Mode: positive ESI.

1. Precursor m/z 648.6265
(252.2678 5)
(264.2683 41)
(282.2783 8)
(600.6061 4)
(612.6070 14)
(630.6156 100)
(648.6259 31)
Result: Head-group and chain ions give ceramide: Cer 18:1;O2/24:1, C42H81NO3, [M+H]+. It comes off at 8.5 min.
Peak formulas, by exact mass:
  648.6259 C42H82NO3+ (precursor)
  630.6156 C42H80NO2+ (H2O lost)
  612.6070 C42H78NO+ (2 H2O lost)
  282.2783 C18H36NO+
  264.2683 C18H34N+
  252.2678 C17H34N+

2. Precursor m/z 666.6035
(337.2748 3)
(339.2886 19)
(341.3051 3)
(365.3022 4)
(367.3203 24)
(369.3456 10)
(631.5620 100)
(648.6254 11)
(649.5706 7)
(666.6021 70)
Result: Head-group and chain ions give diacylglycerol: DG 18:1_20:1, C41H76O5, [M+NH4]+. It comes off at 8.5 min.
Peak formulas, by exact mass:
  666.6021 C41H80NO5+ (precursor)
  367.3203 C23H43O3+
  339.2886 C21H39O3+

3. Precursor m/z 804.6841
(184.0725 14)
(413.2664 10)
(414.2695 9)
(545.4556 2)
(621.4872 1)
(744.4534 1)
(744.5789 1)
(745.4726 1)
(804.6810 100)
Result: ether phosphatidylcholine; PC O-38:0; C46H94NO7P; [M+H]+. It comes off at 8.6 min.
Peak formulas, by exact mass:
  804.6810 C46H95NO7P+ (precursor)
  621.4872 C34H70O7P+
  184.0725 C5H15NO4P+

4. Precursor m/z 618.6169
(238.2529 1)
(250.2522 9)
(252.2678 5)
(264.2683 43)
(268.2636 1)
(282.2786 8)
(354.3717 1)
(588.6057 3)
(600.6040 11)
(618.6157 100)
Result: Ion formula C41H80NO2+; adduct and structure open. Class: Sphingolipids. Confidence 1.00. It comes off at 8.6 min.
Peak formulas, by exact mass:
  618.6157 C41H80NO2+ (precursor)
  588.6057 C40H78NO+ (CH2O lost)
  282.2786 C18H36NO+
  264.2683 C18H34N+
  252.2678 C17H34N+
  250.2522 C17H32N+

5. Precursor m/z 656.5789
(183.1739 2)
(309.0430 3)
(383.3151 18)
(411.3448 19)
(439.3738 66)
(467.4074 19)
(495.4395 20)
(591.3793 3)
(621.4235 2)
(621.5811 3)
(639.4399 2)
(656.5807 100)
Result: triacylglycerol; TG 36:0; C39H74O6; [M+NH4]+. It comes off at 8.7 min.
Peak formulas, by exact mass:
  656.5807 C39H78NO6+ (precursor)
  495.4395 C31H59O4+
  467.4074 C29H55O4+
  411.3448 C25H47O4+
  383.3151 C23H43O4+

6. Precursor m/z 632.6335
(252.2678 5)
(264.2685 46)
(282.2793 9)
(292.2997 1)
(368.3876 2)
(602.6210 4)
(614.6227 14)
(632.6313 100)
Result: Ion formula C42H82NO2+; adduct and structure open. Class: Sphingolipids. Confidence 1.00. It comes off at 8.8 min.
Peak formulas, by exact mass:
  632.6313 C42H82NO2+ (precursor)
  614.6227 C42H80NO+ (H2O lost)
  602.6210 C41H80NO+ (CH2O lost)
  368.3876 C24H50NO+
  282.2793 C18H36NO+
  264.2685 C18H34N+
  252.2678 C17H34N+

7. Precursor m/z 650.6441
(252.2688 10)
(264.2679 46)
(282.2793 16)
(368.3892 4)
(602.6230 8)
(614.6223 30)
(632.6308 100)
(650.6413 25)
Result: Level 3: Cer 18:1;O2/24:0 | C42H83NO3 | [M+H]+. It comes off at 8.8 min.
Peak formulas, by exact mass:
  650.6413 C42H84NO3+ (precursor)
  632.6308 C42H82NO2+ (H2O lost)
  614.6223 C42H80NO+ (2 H2O lost)
  602.6230 C41H80NO+ (CH4O2 lost)
  368.3892 C24H50NO+
  282.2793 C18H36NO+
  264.2679 C18H34N+
  252.2688 C17H34N+

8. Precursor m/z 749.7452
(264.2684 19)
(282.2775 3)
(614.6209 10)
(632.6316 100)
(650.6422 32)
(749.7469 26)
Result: Lipid Cer 48:2;O2 (C48H93NO3, [M+NH4]+); chains and positions are not fixed. Confidence 0.91. It comes off at 8.9 min.
Peak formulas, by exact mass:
  749.7469 C48H97N2O3+ (precursor)
  650.6422 C42H84NO3+ (C6H13N lost)
  632.6316 C42H82NO2+
  264.2684 C18H34N+

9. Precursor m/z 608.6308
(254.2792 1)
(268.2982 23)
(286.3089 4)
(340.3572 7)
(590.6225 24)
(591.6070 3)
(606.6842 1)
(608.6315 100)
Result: Ion C40H82NO2+, likely [M+H]+ of C40H81NO2; structure open. Class: Fatty Acyls. Confidence 1.00. It comes off at 8.9 min.
Peak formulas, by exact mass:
  608.6315 C40H82NO2+ (precursor)
  591.6070 C40H79O2+ (NH3 lost)
  590.6225 C40H80NO+ (H2O lost)
  340.3572 C22H46NO+
  286.3089 C18H40NO+
Candidates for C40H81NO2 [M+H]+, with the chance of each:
  0.30 N-[(2S,3R)-3-hydroxyoctadecan-2-yl]docosanamide, CCCCCCCCCCCCCCCCCCCCCC(=O)NC(C)C(O)CCCCCCCCCCCCCCC
  0.05 CCCCCCCCCCCCCCCCCCCCCC(=O)NC(CO)CCCCCCCCCCCCCCCC (in silico)
  0.65 none of these

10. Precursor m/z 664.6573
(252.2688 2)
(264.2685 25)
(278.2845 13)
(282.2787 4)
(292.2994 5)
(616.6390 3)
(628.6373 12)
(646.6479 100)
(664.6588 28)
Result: Ion formula C43H86NO3+; adduct and structure open. Class: Sphingolipids. Confidence 1.00. It comes off at 9.0 min.
Peak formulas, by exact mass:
  664.6588 C43H86NO3+ (precursor)
  646.6479 C43H84NO2+ (H2O lost)
  628.6373 C43H82NO+ (2 H2O lost)
  292.2994 C20H38N+
  278.2845 C19H36N+
  264.2685 C18H34N+

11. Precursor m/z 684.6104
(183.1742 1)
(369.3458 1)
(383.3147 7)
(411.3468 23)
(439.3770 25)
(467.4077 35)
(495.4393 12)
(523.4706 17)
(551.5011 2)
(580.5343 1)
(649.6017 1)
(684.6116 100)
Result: Lipid: TG 38:0 (C41H78O6, [M+NH4]+). It comes off at 9.1 min.
Peak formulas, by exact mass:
  684.6116 C41H82NO6+ (precursor)
  551.5011 C35H67O4+
  523.4706 C33H63O4+
  495.4393 C31H59O4+
  467.4077 C29H55O4+
  439.3770 C27H51O4+
  411.3468 C25H47O4+
  383.3147 C23H43O4+

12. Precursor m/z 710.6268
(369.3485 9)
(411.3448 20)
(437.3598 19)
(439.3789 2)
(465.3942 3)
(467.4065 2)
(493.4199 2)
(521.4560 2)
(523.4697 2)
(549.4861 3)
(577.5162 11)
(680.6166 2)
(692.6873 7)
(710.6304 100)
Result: [M+NH4]+ of TG 40:1, C43H80O6 (rule-based lipid annotation). It comes off at 9.2 min.
Peak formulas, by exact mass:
  710.6304 C43H84NO6+ (precursor)
  680.6166 C42H82NO5+ (CH2O lost)
  577.5162 C37H69O4+
  549.4861 C35H65O4+
  523.4697 C33H63O4+
  521.4560 C33H61O4+
  465.3942 C29H53O4+
  439.3789 C27H51O4+
  411.3448 C25H47O4+

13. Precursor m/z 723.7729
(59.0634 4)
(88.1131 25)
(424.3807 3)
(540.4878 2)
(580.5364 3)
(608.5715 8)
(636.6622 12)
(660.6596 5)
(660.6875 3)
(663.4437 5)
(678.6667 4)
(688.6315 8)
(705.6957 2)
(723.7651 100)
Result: Not annotated. It comes off at 9.3 min.

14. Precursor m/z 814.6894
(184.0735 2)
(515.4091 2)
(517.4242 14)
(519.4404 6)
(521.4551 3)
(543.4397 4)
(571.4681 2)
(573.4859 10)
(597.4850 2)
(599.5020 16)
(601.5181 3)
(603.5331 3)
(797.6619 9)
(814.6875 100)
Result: triacylglycerol; TG 48:5; C51H88O6; [M+NH4]+. Sum composition; the individual chains are not resolved. It comes off at 9.5 min.
Peak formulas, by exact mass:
  814.6875 C51H92NO6+ (precursor)
  797.6619 C51H89O6+ (NH3 lost)
  603.5331 C39H71O4+
  601.5181 C39H69O4+
  599.5020 C39H67O4+
  597.4850 C39H65O4+
  573.4859 C37H65O4+
  543.4397 C35H59O4+
  521.4551 C33H61O4+
  519.4404 C33H59O4+
  517.4242 C33H57O4+
  515.4091 C33H55O4+

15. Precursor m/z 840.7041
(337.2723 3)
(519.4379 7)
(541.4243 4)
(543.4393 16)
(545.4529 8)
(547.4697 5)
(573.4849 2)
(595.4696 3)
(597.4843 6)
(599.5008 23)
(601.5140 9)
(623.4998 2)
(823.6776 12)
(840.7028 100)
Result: Lipid: TG 50:6 (C53H90O6, [M+NH4]+). It comes off at 9.6 min.
Peak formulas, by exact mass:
  840.7028 C53H94NO6+ (precursor)
  823.6776 C53H91O6+ (NH3 lost)
  599.5008 C39H67O4+
  595.4696 C39H63O4+
  573.4849 C37H65O4+
  547.4697 C35H63O4+
  543.4393 C35H59O4+
  541.4243 C35H57O4+
  337.2723 C21H37O3+

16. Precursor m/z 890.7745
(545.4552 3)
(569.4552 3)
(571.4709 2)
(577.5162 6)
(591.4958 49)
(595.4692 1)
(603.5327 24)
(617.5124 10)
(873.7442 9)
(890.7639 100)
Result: Ion C55H104NO7+, likely [M+NH4]+ of C55H100O7; structure open. Class: Glycerolipids. Confidence 0.99. It comes off at 9.6 min.
Peak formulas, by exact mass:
  617.5124 C39H69O5+
  603.5327 C39H71O4+
  591.4958 C37H67O5+
  577.5162 C37H69O4+
  545.4552 C35H61O4+

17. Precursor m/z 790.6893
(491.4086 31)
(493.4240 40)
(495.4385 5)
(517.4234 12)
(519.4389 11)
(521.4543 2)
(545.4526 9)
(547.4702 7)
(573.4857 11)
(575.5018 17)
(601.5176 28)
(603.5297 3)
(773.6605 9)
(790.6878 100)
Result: [M+NH4]+ of TG 46:3, C49H88O6 (rule-based lipid annotation). It comes off at 9.6 min.
Peak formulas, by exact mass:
  790.6878 C49H92NO6+ (precursor)
  601.5176 C39H69O4+
  575.5018 C37H67O4+
  573.4857 C37H65O4+
  547.4702 C35H63O4+
  521.4543 C33H61O4+
  519.4389 C33H59O4+
  517.4234 C33H57O4+
  495.4385 C31H59O4+
  493.4240 C31H57O4+
  491.4086 C31H55O4+

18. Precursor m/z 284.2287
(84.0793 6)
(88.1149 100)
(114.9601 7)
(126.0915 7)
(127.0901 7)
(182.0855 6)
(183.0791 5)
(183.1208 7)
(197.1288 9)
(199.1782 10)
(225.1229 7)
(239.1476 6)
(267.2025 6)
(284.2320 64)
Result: No confident match or formula. It comes off at 9.6 min.

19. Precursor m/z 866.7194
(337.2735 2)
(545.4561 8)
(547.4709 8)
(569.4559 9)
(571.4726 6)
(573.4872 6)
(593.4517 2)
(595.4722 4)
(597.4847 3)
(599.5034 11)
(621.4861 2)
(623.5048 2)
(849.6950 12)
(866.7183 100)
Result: [M+NH4]+ of TG 52:7, C55H92O6 (rule-based lipid annotation). It comes off at 9.6 min.
Peak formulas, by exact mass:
  866.7183 C55H96NO6+ (precursor)
  849.6950 C55H93O6+ (NH3 lost)
  623.5048 C41H67O4+
  621.4861 C41H65O4+
  599.5034 C39H67O4+
  597.4847 C39H65O4+
  595.4722 C39H63O4+
  573.4872 C37H65O4+
  571.4726 C37H63O4+
  569.4559 C37H61O4+
  547.4709 C35H63O4+
  545.4561 C35H61O4+
  337.2735 C21H37O3+

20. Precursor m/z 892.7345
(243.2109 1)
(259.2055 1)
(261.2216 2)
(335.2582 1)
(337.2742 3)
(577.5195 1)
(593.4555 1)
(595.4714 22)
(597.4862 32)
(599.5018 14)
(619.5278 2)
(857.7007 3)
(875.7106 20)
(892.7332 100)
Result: triacylglycerol; TG 54:8; C57H94O6; [M+NH4]+. It comes off at 9.7 min.
Peak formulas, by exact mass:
  892.7332 C57H98NO6+ (precursor)
  875.7106 C57H95O6+ (NH3 lost)
  857.7007 C57H93O5+ (H2O + NH3 lost)
  619.5278 C39H71O5+
  599.5018 C39H67O4+
  597.4862 C39H65O4+
  595.4714 C39H63O4+
  337.2742 C21H37O3+
  261.2216 C18H29O+

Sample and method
Sample origin: Homo sapiens
Study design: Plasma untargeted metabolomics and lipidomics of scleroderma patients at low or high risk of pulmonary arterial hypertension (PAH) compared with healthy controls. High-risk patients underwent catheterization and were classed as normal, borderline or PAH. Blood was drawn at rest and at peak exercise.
This injection: method: reversed-phase LC-MS, positive mode, QTOF; material: plasma; treatment: rest; clinical group: scleroderma, low risk of PAH
Data set: Metabolomics Workbench ST000763 - GNPS - Untargeted metabolomics and lipidomics of scleroderma PAH discovery cohort
Repository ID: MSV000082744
